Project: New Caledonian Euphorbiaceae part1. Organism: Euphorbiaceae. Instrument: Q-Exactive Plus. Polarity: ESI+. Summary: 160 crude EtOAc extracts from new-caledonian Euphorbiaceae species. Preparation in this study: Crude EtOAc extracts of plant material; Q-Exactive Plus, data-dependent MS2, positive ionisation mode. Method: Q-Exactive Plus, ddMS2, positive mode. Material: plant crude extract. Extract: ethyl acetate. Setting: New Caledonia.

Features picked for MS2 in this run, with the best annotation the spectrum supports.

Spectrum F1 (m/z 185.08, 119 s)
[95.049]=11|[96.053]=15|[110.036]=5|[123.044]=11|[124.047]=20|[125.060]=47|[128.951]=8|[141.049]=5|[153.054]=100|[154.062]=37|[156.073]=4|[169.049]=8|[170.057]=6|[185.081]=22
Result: Fragment formulas: 153.054 C8H9O3+, 125.060 C7H9O2+, 123.044 C7H7O2+. [M+H]+ of C9H12O4. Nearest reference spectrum 3,4,5-Trimethoxyphenol, COc1cc(O)cc(OC)c1OC; the fit is partial, so an isomer is as likely. Belongs to Benzenoids / Phenols.

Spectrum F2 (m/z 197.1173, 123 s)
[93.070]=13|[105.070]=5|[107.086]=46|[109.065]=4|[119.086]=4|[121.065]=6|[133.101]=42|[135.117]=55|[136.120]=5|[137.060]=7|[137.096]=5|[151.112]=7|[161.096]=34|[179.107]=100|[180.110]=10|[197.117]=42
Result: Level 2: Loliolide | C11H16O3 | [M+H]+ | O1C(=O)C=C2C(C)(C)CC(O)CC12C. Belongs to Benzofurans.

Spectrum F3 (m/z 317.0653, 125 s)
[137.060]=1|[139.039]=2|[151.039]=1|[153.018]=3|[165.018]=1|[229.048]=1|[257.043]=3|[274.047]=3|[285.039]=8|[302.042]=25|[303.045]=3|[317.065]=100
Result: Peaks explained: 285.039 C15H9O6+, 257.043 C14H9O5+, 153.018 C7H5O4+, 139.039 C7H7O3+. Neutral formula C16H12O7 ([M+H]+); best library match Tamarixetin, SMILES COc1ccc(-c2oc3cc(O)cc(O)c3c(=O)c2O)cc1O. Belongs to Phenylpropanoids and polyketides > Flavonoids.

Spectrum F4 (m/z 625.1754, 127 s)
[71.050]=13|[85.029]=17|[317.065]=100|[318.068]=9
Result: C28H32O16, seen as [M+H]+. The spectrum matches isorhamnetin-3-O-rutinoside, COc1cc(-c2oc3cc(O)cc(O)c3c(=O)c2OC2OC(COC3OC(C)C(O)C(O)C3O)C(O)C(O)C2O)ccc1O (MSI level 2). Stereochemistry is not determined. Class: Flavonoids.

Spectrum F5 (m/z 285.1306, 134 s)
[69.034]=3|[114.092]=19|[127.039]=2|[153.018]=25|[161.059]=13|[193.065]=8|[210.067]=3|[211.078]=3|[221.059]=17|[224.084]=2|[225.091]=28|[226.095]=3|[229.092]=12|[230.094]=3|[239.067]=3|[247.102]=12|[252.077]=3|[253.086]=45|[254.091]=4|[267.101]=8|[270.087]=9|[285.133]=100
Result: Unassigned.

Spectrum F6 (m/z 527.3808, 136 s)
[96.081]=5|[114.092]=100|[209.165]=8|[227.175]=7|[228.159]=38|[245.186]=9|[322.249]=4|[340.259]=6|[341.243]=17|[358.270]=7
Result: No annotation.

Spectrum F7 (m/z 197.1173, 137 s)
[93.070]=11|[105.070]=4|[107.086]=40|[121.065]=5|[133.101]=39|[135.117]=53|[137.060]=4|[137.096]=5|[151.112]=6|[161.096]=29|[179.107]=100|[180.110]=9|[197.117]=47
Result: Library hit: Loliolide; C11H16O3; [M+H]+; C1C(O)CC2(C)OC(=O)C=C2C1(C)C. (Organoheterocyclic compounds > Benzofurans)

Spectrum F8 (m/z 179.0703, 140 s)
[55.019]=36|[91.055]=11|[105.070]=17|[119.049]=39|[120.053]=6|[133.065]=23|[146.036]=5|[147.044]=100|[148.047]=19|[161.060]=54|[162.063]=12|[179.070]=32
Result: C10H10O3, seen as [M+H]+. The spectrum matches Coniferyl aldehyde, C(C=O)=Cc1ccc(O)c(OC)c1 (MSI level 2). Compound class: Benzenoids > Phenols.

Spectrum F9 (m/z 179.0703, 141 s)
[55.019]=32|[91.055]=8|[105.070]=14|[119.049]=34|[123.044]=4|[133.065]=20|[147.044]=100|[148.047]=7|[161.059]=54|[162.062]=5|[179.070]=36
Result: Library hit: Coniferyl aldehyde; C10H10O3; [M+H]+; COc1cc(C=CC=O)ccc1O. Compound class: Phenols.

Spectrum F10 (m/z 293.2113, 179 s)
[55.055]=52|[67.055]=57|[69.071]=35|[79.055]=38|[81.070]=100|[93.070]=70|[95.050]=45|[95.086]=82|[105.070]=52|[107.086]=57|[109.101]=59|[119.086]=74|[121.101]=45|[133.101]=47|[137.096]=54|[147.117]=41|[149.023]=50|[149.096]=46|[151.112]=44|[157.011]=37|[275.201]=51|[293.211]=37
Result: Main product ions: 119.086 C9H11+, 95.086 C7H11+, 81.070 C6H9+. C18H30O4, seen as [M+H-H2O]+: FA 18:3;O2. Only the carbons, unsaturation and extra oxygens of the chain are known. Class: fatty acid.

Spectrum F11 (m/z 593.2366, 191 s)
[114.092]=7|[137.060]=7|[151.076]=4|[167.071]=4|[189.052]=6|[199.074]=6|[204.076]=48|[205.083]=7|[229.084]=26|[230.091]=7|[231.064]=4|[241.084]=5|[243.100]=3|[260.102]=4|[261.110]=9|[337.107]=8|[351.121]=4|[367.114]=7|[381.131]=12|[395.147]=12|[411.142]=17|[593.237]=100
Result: Unassigned.

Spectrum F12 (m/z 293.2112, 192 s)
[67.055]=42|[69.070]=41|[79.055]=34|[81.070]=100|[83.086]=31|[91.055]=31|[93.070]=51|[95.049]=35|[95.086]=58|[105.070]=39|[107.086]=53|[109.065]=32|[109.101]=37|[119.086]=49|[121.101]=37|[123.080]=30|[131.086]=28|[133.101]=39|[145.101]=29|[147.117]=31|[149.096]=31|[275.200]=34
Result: Lipid FA 18:3;O2 (C18H30O4, [M+H-H2O]+), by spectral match. Only the carbons, unsaturation and extra oxygens of the chain are known. Class: fatty acid.

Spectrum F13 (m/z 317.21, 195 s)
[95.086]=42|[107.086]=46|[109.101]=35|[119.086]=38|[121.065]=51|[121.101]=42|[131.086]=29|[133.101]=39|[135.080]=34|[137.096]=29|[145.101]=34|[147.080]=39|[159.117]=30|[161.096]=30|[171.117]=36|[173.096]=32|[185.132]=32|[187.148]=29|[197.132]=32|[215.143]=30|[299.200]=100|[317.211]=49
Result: C20H29O3+ fits the precursor and fragments; [M+H]+ of C20H28O3. Structure not assigned.

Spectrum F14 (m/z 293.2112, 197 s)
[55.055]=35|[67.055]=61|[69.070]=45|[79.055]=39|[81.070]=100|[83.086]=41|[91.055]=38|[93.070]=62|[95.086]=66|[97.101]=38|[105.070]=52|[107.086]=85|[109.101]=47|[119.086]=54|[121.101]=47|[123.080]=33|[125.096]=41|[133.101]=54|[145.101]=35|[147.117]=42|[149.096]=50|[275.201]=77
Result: Fragments: 107.086 C8H11+, 81.070 C6H9+. C18H30O4, seen as [M+H-H2O]+: FA 18:3;O2. Only the carbons, unsaturation and extra oxygens of the chain are known. (fatty acid)

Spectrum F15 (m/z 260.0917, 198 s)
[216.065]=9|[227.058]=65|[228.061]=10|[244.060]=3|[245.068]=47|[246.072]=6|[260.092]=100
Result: Main product ions: 244.060 C13H10NO4+, 216.065 C12H10NO3+. Putatively Skimmianine (C14H13NO4, [M+H]+): COc1ccc2c(OC)c3ccoc3nc2c1OC Isomers are not excluded. Belongs to Organoheterocyclic compounds > Quinolines and derivatives.

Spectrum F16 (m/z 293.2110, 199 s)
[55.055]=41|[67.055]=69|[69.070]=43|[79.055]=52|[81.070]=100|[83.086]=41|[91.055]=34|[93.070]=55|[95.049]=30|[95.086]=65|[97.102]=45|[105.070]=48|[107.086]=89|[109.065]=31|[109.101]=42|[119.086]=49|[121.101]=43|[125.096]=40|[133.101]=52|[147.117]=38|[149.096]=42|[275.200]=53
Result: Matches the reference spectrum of FA 18:3;O2: C18H30O4, ion [M+H-H2O]+. Class: fatty acid.

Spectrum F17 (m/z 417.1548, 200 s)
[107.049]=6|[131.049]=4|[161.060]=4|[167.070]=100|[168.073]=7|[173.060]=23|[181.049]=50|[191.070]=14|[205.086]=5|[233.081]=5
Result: Not annotated.

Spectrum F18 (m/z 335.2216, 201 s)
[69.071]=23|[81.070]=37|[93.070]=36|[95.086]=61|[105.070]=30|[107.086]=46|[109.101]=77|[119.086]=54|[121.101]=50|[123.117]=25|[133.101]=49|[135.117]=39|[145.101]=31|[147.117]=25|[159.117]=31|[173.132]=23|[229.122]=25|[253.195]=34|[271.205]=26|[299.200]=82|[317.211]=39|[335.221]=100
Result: Not annotated.

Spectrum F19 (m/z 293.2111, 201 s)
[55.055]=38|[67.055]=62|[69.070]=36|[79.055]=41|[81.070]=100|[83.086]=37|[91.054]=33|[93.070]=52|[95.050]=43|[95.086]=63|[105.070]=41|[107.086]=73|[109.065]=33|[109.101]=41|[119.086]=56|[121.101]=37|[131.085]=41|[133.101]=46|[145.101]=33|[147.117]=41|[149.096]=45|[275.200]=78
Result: Peaks explained: 275.200 C18H27O2+, 81.070 C6H9+. FA 18:3;O2, C18H30O4, [M+H-H2O]+ (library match). Class: fatty acid.

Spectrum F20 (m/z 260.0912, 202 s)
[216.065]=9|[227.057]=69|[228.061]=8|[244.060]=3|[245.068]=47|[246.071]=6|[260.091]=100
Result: [M+H]+ of Skimmianine (C14H13NO4); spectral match. COc1ccc2c(OC)c3ccoc3nc2c1OC. Belongs to Organoheterocyclic compounds > Quinolines and derivatives.
